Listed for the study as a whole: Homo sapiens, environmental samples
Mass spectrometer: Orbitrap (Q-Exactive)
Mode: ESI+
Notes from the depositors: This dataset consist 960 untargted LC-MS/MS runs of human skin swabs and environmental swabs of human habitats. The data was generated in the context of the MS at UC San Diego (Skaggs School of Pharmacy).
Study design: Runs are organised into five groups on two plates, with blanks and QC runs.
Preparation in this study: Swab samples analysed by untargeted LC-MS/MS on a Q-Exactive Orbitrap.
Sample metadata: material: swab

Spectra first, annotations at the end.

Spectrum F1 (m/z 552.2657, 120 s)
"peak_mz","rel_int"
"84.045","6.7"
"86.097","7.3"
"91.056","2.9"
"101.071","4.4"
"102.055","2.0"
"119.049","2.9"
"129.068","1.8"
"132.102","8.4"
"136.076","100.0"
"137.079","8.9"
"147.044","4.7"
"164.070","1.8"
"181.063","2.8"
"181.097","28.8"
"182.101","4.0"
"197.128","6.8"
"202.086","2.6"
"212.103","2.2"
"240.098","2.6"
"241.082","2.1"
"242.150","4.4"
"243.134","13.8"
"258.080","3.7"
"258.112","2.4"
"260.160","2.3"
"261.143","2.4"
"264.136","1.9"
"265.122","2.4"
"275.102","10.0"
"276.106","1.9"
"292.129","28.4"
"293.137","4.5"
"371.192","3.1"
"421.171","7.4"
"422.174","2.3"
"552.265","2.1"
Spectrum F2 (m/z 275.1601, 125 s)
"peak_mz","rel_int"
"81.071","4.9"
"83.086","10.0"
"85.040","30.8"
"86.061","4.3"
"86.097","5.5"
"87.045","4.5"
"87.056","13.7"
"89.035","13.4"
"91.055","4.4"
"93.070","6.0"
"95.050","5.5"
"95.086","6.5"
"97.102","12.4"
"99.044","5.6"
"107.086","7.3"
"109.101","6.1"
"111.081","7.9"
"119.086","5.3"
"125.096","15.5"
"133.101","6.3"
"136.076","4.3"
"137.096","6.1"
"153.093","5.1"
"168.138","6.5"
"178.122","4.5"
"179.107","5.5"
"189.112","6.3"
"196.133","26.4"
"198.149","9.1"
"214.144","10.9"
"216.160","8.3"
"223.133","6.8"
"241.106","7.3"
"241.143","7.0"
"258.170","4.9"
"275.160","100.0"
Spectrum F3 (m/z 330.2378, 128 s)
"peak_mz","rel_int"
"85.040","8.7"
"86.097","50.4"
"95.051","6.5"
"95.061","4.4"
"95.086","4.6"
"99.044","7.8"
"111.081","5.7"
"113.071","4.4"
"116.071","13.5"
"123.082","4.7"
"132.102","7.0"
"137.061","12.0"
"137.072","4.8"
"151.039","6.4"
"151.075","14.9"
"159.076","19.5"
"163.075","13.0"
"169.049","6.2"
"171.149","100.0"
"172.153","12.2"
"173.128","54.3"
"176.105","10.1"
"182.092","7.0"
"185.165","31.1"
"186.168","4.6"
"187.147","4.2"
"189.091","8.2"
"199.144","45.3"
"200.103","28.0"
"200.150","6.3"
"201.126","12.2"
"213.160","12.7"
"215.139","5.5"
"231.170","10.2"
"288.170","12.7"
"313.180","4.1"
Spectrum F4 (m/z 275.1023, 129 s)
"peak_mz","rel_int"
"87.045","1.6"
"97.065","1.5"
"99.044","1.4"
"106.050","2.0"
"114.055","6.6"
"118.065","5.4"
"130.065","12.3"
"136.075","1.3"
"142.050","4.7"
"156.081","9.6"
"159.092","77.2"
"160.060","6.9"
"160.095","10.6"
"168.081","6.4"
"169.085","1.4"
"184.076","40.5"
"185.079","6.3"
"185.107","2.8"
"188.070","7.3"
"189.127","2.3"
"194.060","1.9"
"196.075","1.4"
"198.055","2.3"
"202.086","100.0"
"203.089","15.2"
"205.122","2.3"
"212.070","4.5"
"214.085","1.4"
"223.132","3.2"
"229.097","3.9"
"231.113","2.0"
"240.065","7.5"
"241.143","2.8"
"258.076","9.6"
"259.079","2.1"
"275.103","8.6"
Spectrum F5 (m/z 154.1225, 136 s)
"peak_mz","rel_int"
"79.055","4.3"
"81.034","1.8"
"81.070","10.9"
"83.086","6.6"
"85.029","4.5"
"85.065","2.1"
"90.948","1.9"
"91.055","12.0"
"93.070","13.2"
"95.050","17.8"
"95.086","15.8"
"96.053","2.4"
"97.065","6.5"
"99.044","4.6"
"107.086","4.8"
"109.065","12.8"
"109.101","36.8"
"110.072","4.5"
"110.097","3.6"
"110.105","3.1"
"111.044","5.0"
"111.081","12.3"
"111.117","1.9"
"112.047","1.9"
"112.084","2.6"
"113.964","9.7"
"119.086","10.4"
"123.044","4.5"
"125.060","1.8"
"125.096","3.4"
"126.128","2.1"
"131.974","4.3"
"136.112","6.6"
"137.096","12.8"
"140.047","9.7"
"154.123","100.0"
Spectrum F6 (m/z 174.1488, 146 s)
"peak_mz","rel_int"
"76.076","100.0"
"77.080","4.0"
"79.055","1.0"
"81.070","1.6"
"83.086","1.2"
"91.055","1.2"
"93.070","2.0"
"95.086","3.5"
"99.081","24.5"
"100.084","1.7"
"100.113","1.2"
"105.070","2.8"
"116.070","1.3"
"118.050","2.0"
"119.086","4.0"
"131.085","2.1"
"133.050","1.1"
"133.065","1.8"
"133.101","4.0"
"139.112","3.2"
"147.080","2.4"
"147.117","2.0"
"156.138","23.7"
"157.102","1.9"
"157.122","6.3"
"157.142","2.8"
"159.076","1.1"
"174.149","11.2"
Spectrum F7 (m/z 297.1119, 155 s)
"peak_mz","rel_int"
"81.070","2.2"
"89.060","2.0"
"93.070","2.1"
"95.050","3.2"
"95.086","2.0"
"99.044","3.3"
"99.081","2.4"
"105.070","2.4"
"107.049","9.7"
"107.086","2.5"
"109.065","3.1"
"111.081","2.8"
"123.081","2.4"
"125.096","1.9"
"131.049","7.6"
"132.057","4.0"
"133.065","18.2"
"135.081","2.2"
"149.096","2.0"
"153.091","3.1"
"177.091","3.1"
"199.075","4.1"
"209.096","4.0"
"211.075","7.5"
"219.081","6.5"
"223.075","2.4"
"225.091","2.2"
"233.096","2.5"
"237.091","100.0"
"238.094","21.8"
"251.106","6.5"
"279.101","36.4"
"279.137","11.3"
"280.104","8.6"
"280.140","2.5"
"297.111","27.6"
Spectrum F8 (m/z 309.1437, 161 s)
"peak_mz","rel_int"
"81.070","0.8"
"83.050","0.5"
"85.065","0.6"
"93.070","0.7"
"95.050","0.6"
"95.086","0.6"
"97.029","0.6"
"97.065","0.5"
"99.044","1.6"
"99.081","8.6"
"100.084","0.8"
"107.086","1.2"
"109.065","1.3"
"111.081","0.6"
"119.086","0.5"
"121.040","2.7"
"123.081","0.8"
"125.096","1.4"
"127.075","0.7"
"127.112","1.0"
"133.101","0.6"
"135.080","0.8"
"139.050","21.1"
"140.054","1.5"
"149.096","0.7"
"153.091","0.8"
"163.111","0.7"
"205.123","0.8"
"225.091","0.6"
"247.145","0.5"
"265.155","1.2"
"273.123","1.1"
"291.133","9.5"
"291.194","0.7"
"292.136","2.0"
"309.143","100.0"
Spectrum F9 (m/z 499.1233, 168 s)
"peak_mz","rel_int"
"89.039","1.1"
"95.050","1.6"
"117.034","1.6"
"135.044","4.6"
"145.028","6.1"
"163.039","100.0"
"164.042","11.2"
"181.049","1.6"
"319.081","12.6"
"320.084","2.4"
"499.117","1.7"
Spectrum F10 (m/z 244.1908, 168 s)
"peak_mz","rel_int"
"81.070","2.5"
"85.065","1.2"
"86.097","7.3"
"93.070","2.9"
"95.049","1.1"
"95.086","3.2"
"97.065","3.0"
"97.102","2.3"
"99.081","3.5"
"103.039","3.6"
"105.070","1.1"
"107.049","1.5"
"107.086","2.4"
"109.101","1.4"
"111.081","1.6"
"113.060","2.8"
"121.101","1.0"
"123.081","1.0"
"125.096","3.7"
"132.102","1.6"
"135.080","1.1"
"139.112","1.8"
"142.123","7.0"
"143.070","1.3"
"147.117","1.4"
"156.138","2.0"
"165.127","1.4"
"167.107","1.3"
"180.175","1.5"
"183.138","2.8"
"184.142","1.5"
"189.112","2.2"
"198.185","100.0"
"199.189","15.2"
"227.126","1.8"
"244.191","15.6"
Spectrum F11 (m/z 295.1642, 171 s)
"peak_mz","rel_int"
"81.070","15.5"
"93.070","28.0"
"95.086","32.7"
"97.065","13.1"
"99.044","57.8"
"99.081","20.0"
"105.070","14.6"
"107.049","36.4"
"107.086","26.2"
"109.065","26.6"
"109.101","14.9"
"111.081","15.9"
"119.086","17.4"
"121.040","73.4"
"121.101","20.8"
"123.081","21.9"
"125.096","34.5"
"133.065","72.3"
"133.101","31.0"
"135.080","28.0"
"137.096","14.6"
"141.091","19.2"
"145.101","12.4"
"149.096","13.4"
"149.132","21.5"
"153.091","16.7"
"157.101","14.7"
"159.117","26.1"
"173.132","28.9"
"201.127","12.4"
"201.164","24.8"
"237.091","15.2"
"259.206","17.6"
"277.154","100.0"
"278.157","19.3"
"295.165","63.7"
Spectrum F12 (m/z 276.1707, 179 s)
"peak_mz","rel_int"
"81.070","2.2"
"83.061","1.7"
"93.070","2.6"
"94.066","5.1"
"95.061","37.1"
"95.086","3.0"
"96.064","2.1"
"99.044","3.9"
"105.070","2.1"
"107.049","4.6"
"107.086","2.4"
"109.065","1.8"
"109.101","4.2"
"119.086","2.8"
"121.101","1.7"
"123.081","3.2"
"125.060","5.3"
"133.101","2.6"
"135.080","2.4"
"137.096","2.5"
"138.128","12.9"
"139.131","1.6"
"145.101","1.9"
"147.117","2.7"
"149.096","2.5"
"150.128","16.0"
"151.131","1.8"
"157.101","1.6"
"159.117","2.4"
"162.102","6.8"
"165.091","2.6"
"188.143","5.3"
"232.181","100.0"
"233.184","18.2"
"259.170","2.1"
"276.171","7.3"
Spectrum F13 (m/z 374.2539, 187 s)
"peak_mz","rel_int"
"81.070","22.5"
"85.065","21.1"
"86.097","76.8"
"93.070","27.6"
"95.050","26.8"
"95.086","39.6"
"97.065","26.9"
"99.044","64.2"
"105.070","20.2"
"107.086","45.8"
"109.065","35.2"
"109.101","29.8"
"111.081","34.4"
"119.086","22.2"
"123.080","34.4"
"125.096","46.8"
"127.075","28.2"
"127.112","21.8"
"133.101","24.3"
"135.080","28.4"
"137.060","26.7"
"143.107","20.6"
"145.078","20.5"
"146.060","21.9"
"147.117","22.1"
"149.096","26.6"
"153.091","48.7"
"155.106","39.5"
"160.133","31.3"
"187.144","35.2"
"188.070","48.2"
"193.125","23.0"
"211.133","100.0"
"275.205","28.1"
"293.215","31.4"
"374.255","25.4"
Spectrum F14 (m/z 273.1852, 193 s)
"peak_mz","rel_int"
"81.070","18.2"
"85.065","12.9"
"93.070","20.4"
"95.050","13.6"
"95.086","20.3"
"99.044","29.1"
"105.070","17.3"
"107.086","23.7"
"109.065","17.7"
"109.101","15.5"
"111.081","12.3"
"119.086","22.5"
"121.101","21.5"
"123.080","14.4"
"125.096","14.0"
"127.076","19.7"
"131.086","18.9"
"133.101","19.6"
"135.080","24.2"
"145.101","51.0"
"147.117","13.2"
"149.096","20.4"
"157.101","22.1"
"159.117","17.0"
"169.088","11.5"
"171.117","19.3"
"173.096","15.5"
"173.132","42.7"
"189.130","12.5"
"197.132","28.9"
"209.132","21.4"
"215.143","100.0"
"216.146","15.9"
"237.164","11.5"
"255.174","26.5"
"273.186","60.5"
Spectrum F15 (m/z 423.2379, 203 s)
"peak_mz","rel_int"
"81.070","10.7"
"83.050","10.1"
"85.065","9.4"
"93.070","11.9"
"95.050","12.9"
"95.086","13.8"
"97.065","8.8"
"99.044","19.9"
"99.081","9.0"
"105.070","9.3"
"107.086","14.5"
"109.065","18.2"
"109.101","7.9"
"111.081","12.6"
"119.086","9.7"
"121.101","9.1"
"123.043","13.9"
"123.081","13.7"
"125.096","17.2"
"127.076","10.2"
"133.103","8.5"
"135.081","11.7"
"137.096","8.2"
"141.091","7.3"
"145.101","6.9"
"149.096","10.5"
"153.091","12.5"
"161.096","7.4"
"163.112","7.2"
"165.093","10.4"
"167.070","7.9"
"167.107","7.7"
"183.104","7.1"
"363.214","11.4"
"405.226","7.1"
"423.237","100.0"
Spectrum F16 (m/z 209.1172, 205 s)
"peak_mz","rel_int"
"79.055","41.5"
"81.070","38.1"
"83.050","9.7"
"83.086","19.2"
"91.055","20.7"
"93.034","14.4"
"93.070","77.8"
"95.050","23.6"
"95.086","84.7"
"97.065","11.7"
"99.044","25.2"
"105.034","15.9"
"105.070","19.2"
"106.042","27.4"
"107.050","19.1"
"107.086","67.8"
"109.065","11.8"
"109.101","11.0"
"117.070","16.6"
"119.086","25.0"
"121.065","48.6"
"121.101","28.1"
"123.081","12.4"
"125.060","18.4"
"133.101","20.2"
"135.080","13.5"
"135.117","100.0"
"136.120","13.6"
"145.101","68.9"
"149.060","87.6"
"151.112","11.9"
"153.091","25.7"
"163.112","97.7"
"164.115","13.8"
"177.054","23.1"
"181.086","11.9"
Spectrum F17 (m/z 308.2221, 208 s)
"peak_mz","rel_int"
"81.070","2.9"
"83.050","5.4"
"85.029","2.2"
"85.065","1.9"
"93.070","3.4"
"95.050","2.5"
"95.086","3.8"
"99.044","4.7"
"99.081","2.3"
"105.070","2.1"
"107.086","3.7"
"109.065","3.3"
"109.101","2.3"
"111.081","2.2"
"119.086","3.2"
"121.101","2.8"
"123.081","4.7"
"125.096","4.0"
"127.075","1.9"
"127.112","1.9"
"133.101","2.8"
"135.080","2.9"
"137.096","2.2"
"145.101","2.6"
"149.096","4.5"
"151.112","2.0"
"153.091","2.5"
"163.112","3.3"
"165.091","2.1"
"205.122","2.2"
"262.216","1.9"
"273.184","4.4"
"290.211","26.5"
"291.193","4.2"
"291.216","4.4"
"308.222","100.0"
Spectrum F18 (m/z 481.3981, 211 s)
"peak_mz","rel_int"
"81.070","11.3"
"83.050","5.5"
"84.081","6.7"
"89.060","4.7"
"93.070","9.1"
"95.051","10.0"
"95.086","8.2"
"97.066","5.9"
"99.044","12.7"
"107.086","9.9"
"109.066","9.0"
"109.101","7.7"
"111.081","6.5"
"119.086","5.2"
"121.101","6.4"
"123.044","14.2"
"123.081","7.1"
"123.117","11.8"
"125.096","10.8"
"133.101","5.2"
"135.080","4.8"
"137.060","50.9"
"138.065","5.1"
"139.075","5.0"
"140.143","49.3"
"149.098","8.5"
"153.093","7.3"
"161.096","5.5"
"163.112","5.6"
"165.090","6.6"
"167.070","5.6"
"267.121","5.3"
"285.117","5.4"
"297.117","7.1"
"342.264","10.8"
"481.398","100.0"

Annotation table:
F1 (552.2657): Ion C25H38N5O9+, likely [M+H]+ of C25H37N5O9; structure open. Class: Polypeptides. Estimated probability 1.00.
Fragment ions: 552.265: C25H38N5O9+ precursor; 421.171: C19H25N4O7+; 292.129: C14H18N3O4+; 275.102: C14H15N2O4+; 243.134: C11H19N2O4+; 242.150: C11H20N3O3+; 197.128: C10H17N2O2+; 181.097: C9H13N2O2+; 147.044: C9H7O2+; 136.076: C8H10NO+; 132.102: C6H14NO2+; 101.071: C4H9N2O+; 86.097: C5H12N+; 84.045: C4H6NO+
F2 (275.1601): Level 4: C12H22N2O5 | [M+H]+.
Fragment ions: 275.160: C12H23N2O5+ precursor; 216.160: C11H22NO3+ loss of CHNO2; 214.144: C11H20NO3+ loss of CH3NO2; 198.149: C11H20NO2+ loss of CH3NO3; 196.133: C11H18NO2+ loss of CH5NO3; 189.112: C9H17O4+ loss of C3H6N2O; 179.107: C11H15O2+ loss of CH8N2O3; 178.122: C11H16NO+ loss of CH7NO4; 168.138: C10H18NO+; 137.096: C9H13O+; 136.076: C8H10NO+; 133.101: C10H13+; 125.096: C8H13O+; 119.086: C9H11+; 111.081: C7H11O+; 109.101: C8H13+; 107.086: C8H11+; 99.044: C5H7O2+; 97.102: C7H13+; 95.086: C7H11+; 95.050: C6H7O+; 93.070: C7H9+; 91.055: C7H7+; 89.035: C2H5N2O2+; 87.056: C3H7N2O+; 86.097: C5H12N+; 85.040: C3H5N2O+; 83.086: C6H11+; 81.071: C6H9+
F3 (330.2378): Ion C16H32N3O4+, likely [M+H]+ of C16H31N3O4; structure open. Estimated probability 0.92.
Fragment ions: 231.170: C11H23N2O3+ loss of C5H9NO; 215.139: C10H19N2O3+; 213.160: C11H21N2O2+; 201.126: C14H17O+; 200.103: C8H14N3O3+; 199.144: C10H19N2O2+; 185.165: C10H21N2O+; 173.128: C8H17N2O2+; 171.149: C9H19N2O+; 169.049: C8H9O4+; 163.075: C10H11O2+; 159.076: C6H11N2O3+; 151.075: C9H11O2+; 151.039: C8H7O3+; 132.102: C6H14NO2+; 116.071: C5H10NO2+; 113.071: C5H9N2O+; 111.081: C7H11O+; 99.044: C5H7O2+; 95.086: C7H11+; 95.061: C5H7N2+; 86.097: C5H12N+; 85.040: C3H5N2O+
F4 (275.1023): Ion C14H15N2O4+; neutral C14H14N2O4, RDBE 9; structure open.
Fragment ions: 275.103: C14H15N2O4+ precursor; 258.076: C14H12NO4+ loss of NH3; 240.065: C14H10NO3+ loss of H2O + NH3; 212.070: C13H10NO2+ loss of CH5NO2; 202.086: C12H12NO2+ loss of C2H3NO2; 188.070: C11H10NO2+ loss of C3H5NO2; 184.076: C12H10NO+ loss of C2H5NO3; 168.081: C12H10N+; 160.060: C6H10NO4+; 159.092: C10H11N2+; 156.081: C11H10N+; 142.050: C6H8NO3+; 130.065: C9H8N+; 118.065: C8H8N+; 114.055: C5H8NO2+
F5 (154.1225): Ion formula C9H16NO+; adduct and structure open.
Fragment ions: 154.123: C9H16NO+ precursor; 137.096: C9H13O+ loss of NH3; 136.112: C9H14N+ loss of H2O; 126.128: C8H16N+ loss of CO; 125.096: C8H13O+ loss of CH3N; 119.086: C9H11+ loss of H2O + NH3; 111.117: C8H15+ loss of HNCO; 111.081: C7H11O+ loss of C2H5N; 110.097: C7H12N+ loss of C2H4O; 109.101: C8H13+ loss of CH3NO; 109.065: C7H9O+ loss of C2H7N; 107.086: C8H11+ loss of CH5NO; 97.065: C6H9O+ loss of C3H7N; 95.086: C7H11+ loss of C2H5NO; 95.050: C6H7O+ loss of C3H9N; 93.070: C7H9+ loss of C2H7NO; 91.055: C7H7+ loss of C2H9NO; 85.065: C5H9O+ loss of C4H7N; 83.086: C6H11+ loss of C3H5NO; 81.070: C6H9+ loss of C3H7NO; 81.034: C5H5O+ loss of C4H11N; 79.055: C6H7+ loss of C3H9NO
F6 (174.1488): Ion C9H20NO2+, likely [M+H]+ of C9H19NO2; structure open. Estimated probability 0.98.
Fragment ions: 174.149: C9H20NO2+ precursor; 157.122: C9H17O2+ loss of NH3; 156.138: C9H18NO+ loss of H2O; 99.081: C6H11O+ loss of C3H9NO; 76.076: C3H10NO+ loss of C6H10O
Possible structures for C9H19NO2 [M+H]+ (probability): N-(2-hydroxypropyl)hexanamide, CCCCCC(=O)NCC(C)O, p=33%; none of these, p=67%
F7 (297.1119): Ion formula probably C18H17O4+. Estimated probability 0.51.
Fragment ions: 297.111: C18H17O4+ precursor; 279.101: C18H15O3+ loss of H2O; 251.106: C17H15O2+ loss of CH2O2; 237.091: C16H13O2+ loss of C2H4O2; 219.081: C16H11O+ loss of C2H6O3; 211.075: C14H11O2+ loss of C4H6O2; 199.075: C13H11O2+ loss of C5H6O2; 133.065: C9H9O+; 131.049: C9H7O+; 107.049: C7H7O+
F8 (309.1437): Best formula C15H20N2O5 as [M+H]+; not identified further.
Fragment ions: 309.143: C15H21N2O5+ precursor; 291.133: C15H19N2O4+ loss of H2O; 273.123: C15H17N2O3+ loss of 2 H2O; 265.155: C14H21N2O3+ loss of CO2; 153.091: C9H13O2+; 139.050: C6H7N2O2+; 127.112: C8H15O+; 125.096: C8H13O+; 121.040: C6H5N2O+; 109.065: C7H9O+; 107.086: C8H11+; 99.081: C6H11O+; 99.044: C5H7O2+
F9 (499.1233): Isochlorogenic acid A, C25H24O12, [M+H-H2O]+, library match (level 2). SMILES C1(O)C(OC(=O)C=Cc2ccc(O)c(O)c2)CC(O)(C(=O)O)CC1OC(=O)C=Cc1ccc(O)c(O)c1 Could also be Cynarin (O=C(C=Cc1ccc(O)c(O)c1)OC1CC(OC(=O)C=Cc2ccc(O)c(O)c2)(C(=O)O)CC(O)C1O).
Fragment ions: 319.081: C16H15O7+; 181.049: C9H9O4+; 163.039: C9H7O3+; 145.028: C9H5O2+; 135.044: C8H7O2+; 117.034: C8H5O+; 95.050: C6H7O+; 89.039: C7H5+
F10 (244.1908): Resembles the [M+H]+ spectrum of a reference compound (CCC=CCCCNC(C(=O)O)C(C)C, m/z 214.1802); the precursor differs by +CH2O. That gives C13H25NO3 ([M+H]+). Treat the relationship as a lead only.
Fragment ions: 244.191: C13H26NO3+ precursor; 198.185: C12H24NO+ loss of CH2O2; 156.138: C9H18NO+ loss of C4H8O2; 132.102: C6H14NO2+; 125.096: C8H13O+; 99.081: C6H11O+; 97.102: C7H13+; 95.086: C7H11+; 86.097: C5H12N+; 85.065: C5H9O+
F11 (295.1642): Ion formula probably C15H23N2O4+.
Fragment ions: 295.165: C15H23N2O4+ precursor; 277.154: C15H21N2O3+ loss of H2O; 201.127: C14H17O+ loss of CH6N2O3; 173.132: C13H17+; 159.117: C12H15+; 157.101: C12H13+; 153.091: C9H13O2+; 149.132: C11H17+; 149.096: C10H13O+; 145.101: C11H13+; 141.091: C8H13O2+; 137.096: C9H13O+; 135.080: C9H11O+; 133.101: C10H13+; 133.065: C9H9O+; 125.096: C8H13O+; 121.101: C9H13+; 121.040: C6H5N2O+; 119.086: C9H11+; 111.081: C7H11O+; 109.101: C8H13+; 109.065: C7H9O+; 107.086: C8H11+; 107.049: C7H7O+; 105.070: C8H9+; 99.081: C6H11O+; 99.044: C5H7O2+; 97.065: C6H9O+; 95.086: C7H11+; 93.070: C7H9+; 81.070: C6H9+
F12 (276.1707): Ion formula C15H22N3O2+; adduct and structure open.
Fragment ions: 276.171: C15H22N3O2+ precursor; 232.181: C14H22N3+ loss of CO2; 188.143: C13H18N+ loss of C2H4N2O2; 162.102: C9H12N3+; 150.128: C10H16N+; 138.128: C9H16N+; 125.060: C7H9O2+; 109.101: C8H13+; 107.049: C7H7O+; 95.061: C5H7N2+; 94.066: C6H8N+
Possible structures for C15H21N3O2 [M+H]+ (probability): CCCCCc1cccn1C(Cc1cnc[nH]1)C(=O)O (in silico), p=12%; none of these, p=88%
F13 (374.2539): Ion formula C19H36NO6+; adduct and structure open.
Fragment ions: 374.255: C19H36NO6+ precursor; 211.133: C12H19O3+; 188.070: C11H10NO2+; 160.133: C8H18NO2+; 155.106: C9H15O2+; 153.091: C9H13O2+; 149.096: C10H13O+; 147.117: C11H15+; 143.107: C8H15O2+; 137.060: C8H9O2+; 135.080: C9H11O+; 133.101: C10H13+; 127.112: C8H15O+; 127.075: C7H11O2+; 125.096: C8H13O+; 119.086: C9H11+; 111.081: C7H11O+; 109.101: C8H13+; 109.065: C7H9O+; 107.086: C8H11+; 105.070: C8H9+; 99.044: C5H7O2+; 97.065: C6H9O+; 95.086: C7H11+; 95.050: C6H7O+; 93.070: C7H9+; 85.065: C5H9O+; 81.070: C6H9+
F14 (273.1852): Ion formula C18H25O2+; adduct and structure open. Another ion of the same compound would help confirm this.
Fragment ions: 273.186: C18H25O2+ precursor; 255.174: C18H23O+ loss of H2O; 237.164: C18H21+ loss of 2 H2O; 215.143: C15H19O+ loss of C3H6O; 209.132: C16H17+ loss of C2H8O2; 197.132: C15H17+ loss of C3H8O2; 173.132: C13H17+; 173.096: C12H13O+; 171.117: C13H15+; 159.117: C12H15+; 157.101: C12H13+; 149.096: C10H13O+; 147.117: C11H15+; 145.101: C11H13+; 135.080: C9H11O+; 133.101: C10H13+; 131.086: C10H11+; 127.076: C7H11O2+; 125.096: C8H13O+; 121.101: C9H13+; 119.086: C9H11+; 111.081: C7H11O+; 109.101: C8H13+; 109.065: C7H9O+; 107.086: C8H11+; 105.070: C8H9+; 99.044: C5H7O2+; 95.086: C7H11+; 95.050: C6H7O+; 93.070: C7H9+; 85.065: C5H9O+; 81.070: C6H9+
F15 (423.2379): Best formula C23H34O7 as [M+H]+; not identified further.
Fragment ions: 423.237: C23H35O7+ precursor; 405.226: C23H33O6+ loss of H2O; 167.107: C10H15O2+; 167.070: C9H11O3+; 163.112: C11H15O+; 161.096: C11H13O+; 153.091: C9H13O2+; 149.096: C10H13O+; 145.101: C11H13+; 141.091: C8H13O2+; 137.096: C9H13O+; 135.081: C9H11O+; 127.076: C7H11O2+; 125.096: C8H13O+; 123.043: C7H7O2+; 121.101: C9H13+; 119.086: C9H11+; 111.081: C7H11O+; 109.101: C8H13+; 109.065: C7H9O+; 107.086: C8H11+; 105.070: C8H9+; 99.081: C6H11O+; 99.044: C5H7O2+; 97.065: C6H9O+; 95.086: C7H11+; 95.050: C6H7O+; 93.070: C7H9+; 85.065: C5H9O+; 83.050: C5H7O+; 81.070: C6H9+
F16 (209.1172): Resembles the [M+H]+ spectrum of Dihydroactinidiolide (CC1(C)CCCC2(C)OC(=O)C=C12, m/z 181.1223); the precursor differs by +CO. Formula C12H16O3, [M+H]+. The link is tentative.
Fragment ions: 163.112: C11H15O+ loss of CH2O2; 149.060: C9H9O2+ loss of C3H8O; 145.101: C11H13+ loss of CH2O2 + H2O; 135.117: C10H15+ loss of C2H2O3; 135.080: C9H11O+ loss of C3H6O2; 125.060: C7H9O2+ loss of C5H8O; 121.101: C9H13+ loss of C3H4O3; 121.065: C8H9O+ loss of C4H8O2; 119.086: C9H11+ loss of C3H6O3; 117.070: C9H9+ loss of C3H8O3; 109.101: C8H13+; 109.065: C7H9O+; 107.086: C8H11+; 107.050: C7H7O+; 105.070: C8H9+; 105.034: C7H5O+; 97.065: C6H9O+; 95.086: C7H11+; 95.050: C6H7O+; 93.070: C7H9+; 93.034: C6H5O+; 91.055: C7H7+; 83.050: C5H7O+; 81.070: C6H9+; 79.055: C6H7+
F17 (308.2221): Ion formula C18H30NO3+; adduct and structure open. Estimated probability 1.00.
Fragment ions: 308.222: C18H30NO3+ precursor; 290.211: C18H28NO2+ loss of H2O; 273.184: C18H25O2+ loss of H2O + NH3; 262.216: C17H28NO+ loss of CH2O2; 205.122: C13H17O2+; 165.091: C10H13O2+; 163.112: C11H15O+; 153.091: C9H13O2+; 151.112: C10H15O+; 149.096: C10H13O+; 145.101: C11H13+; 137.096: C9H13O+; 135.080: C9H11O+; 133.101: C10H13+; 127.112: C8H15O+; 127.075: C7H11O2+; 125.096: C8H13O+; 121.101: C9H13+; 119.086: C9H11+; 111.081: C7H11O+; 109.101: C8H13+; 109.065: C7H9O+; 107.086: C8H11+; 105.070: C8H9+; 99.081: C6H11O+; 99.044: C5H7O2+; 95.086: C7H11+; 95.050: C6H7O+; 93.070: C7H9+; 85.065: C5H9O+; 85.029: C4H5O2+; 83.050: C5H7O+; 81.070: C6H9+
F18 (481.3981): Ion C28H53N2O4+, likely [M+H]+ of C28H52N2O4; structure open. Estimated probability 0.91.
Fragment ions: 481.398: C28H53N2O4+ precursor; 342.264: C19H36NO4+; 167.070: C9H11O3+; 165.090: C10H13O2+; 163.112: C11H15O+; 161.096: C11H13O+; 140.143: C9H18N+; 139.075: C8H11O2+; 137.060: C8H9O2+; 135.080: C9H11O+; 133.101: C10H13+; 125.096: C8H13O+; 123.117: C9H15+; 123.044: C7H7O2+; 121.101: C9H13+; 119.086: C9H11+; 111.081: C7H11O+; 109.101: C8H13+; 107.086: C8H11+; 99.044: C5H7O2+; 95.086: C7H11+; 93.070: C7H9+; 84.081: C5H10N+; 83.050: C5H7O+; 81.070: C6H9+
Possible structures for C28H52N2O4 [M+H]+ (probability): Bis(2,2,6,6-tetramethyl-4-piperidyl)sebacate, CC1(C)CC(OC(=O)CCCCCCCCC(=O)OC2CC(C)(C)NC(C)(C)C2)CC(C)(C)N1, p=16%; CC1(C)CC(OC(=O)C(CCCCCCCC(=O)O)C2CC(C)(C)NC(C)(C)C2)CC(C)(C)N1, p=4%; bis(2,2,4,6-tetramethylpiperidin-4-yl) decanedioate, CC1CC(C)(OC(=O)CCCCCCCCC(=O)OC2(C)CC(C)NC(C)(C)C2)CC(C)(C)N1, p=3%; bis(2,2,6,6-tetramethylpiperidin-3-yl) decanedioate, CC1(C)CCC(OC(=O)CCCCCCCCC(=O)OC2CCC(C)(C)NC2(C)C)C(C)(C)N1, p=3%; none of these, p=74%
